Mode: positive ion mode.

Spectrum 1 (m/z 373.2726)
big peaks (above 50% of base peak): 355.2641 [C24H35O2+] | mid-size peaks (15-50%): 105.0696 [C8H9+],107.0857 [C8H11+],133.1005 [C10H13+],145.1016 [C11H13+],147.1168 [C11H15+],159.1164 [C12H15+],161.1333 [C12H17+],185.1307 [C14H17+],193.1234 [C12H17O2+],199.1487 [C15H19+],213.1623 [C16H21+],229.1598 [C16H21O+],356.2678
Annotation: Ion formula C24H37O3+; adduct and structure open. Class: Steroids and steroid derivatives. Retention 4.8 min.

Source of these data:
The study covers: Homo sapiens, Rattus norvegicus
Mass spectrometer: maXis
Preparation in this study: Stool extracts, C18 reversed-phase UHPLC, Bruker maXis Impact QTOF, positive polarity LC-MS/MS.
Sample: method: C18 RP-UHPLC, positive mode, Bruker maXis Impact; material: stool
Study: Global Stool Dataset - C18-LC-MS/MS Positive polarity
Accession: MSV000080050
